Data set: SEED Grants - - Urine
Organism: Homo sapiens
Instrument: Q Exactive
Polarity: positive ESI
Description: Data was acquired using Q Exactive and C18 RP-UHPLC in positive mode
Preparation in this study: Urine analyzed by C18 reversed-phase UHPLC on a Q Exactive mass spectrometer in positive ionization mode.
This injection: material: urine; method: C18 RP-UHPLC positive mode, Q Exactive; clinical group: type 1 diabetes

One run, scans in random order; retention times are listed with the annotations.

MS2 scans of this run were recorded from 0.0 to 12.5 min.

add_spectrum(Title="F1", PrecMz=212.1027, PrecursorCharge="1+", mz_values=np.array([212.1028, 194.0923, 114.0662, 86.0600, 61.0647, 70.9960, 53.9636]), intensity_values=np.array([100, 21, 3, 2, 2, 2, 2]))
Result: Likely formula C9H13N3O3 ([M+H]+, ion C9H14N3O3+). (p = 0.89). Retention 10.6 min.
Assigned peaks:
  212.1028 C9H14N3O3+ (precursor)
  194.0923 C9H12N3O2+
  114.0662 C4H8N3O+
  86.0600 C4H8NO+
  61.0647 C3H9O+

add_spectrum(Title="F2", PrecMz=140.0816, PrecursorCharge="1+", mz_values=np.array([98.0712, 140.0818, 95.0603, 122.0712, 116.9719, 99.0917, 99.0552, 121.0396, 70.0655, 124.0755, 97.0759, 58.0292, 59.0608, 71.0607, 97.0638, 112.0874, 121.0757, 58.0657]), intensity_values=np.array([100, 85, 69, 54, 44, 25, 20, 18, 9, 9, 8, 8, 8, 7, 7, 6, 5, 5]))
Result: Likely formula C6H9N3O ([M+H]+, ion C6H10N3O+). (p = 0.97). Retention 10.2 min.
Assigned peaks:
  140.0818 C6H10N3O+ (precursor)
  122.0712 C6H8N3+
  112.0874 C5H10N3+
  99.0552 C4H7N2O+
  98.0712 C4H8N3+
  97.0759 C5H9N2+
  95.0603 C5H7N2+
  71.0607 C3H7N2+
  70.0655 C4H8N+
  59.0608 C2H7N2+
  58.0657 C3H8N+
  58.0292 C2H4NO+

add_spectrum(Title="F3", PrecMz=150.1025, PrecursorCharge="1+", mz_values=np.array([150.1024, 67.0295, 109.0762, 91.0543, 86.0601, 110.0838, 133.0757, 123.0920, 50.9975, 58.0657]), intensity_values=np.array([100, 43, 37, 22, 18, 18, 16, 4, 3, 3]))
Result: Composition C8H12N3+; not identified further. (p = 0.99). Retention 10.4 min.
Assigned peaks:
  150.1024 C8H12N3+ (precursor)
  133.0757 C8H9N2+
  123.0920 C7H11N2+
  109.0762 C6H9N2+
  91.0543 C7H7+
  67.0295 C3H3N2+
  58.0657 C3H8N+

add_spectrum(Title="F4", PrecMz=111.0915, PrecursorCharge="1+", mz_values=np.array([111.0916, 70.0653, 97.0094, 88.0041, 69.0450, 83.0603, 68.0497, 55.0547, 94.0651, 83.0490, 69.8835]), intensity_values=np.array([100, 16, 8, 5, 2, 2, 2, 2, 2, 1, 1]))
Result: Composition C6H11N2+; not identified further. (p = 1.00). Retention 10.5 min.
Assigned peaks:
  111.0916 C6H11N2+ (precursor)
  94.0651 C6H8N+
  83.0603 C4H7N2+
  70.0653 C4H8N+
  69.0450 C3H5N2+
  68.0497 C4H6N+
  55.0547 C4H7+

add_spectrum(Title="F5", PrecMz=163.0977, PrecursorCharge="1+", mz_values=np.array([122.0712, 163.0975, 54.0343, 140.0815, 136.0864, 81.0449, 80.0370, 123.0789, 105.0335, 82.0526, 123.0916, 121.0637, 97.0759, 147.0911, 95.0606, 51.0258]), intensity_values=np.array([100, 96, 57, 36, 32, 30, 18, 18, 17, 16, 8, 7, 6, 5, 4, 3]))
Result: Composition C8H11N4+; not identified further. (p = 1.00). Retention 11.2 min.
Assigned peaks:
  163.0975 C8H11N4+ (precursor)
  136.0864 C7H10N3+
  123.0916 C7H11N2+
  123.0789 C6H9N3+•
  122.0712 C6H8N3+
  97.0759 C5H9N2+
  81.0449 C4H5N2+
  80.0370 C4H4N2+•
  54.0343 C3H4N+

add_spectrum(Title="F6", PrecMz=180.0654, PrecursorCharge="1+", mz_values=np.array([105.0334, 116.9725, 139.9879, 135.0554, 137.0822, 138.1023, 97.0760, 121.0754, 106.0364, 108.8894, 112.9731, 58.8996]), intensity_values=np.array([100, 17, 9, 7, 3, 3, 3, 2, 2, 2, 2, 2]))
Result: Composition C9H10NO3+; not identified further. Likely class: Benzene and substituted derivatives. (p = 1.00). Retention 10.7 min.
Assigned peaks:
  105.0334 C7H5O+
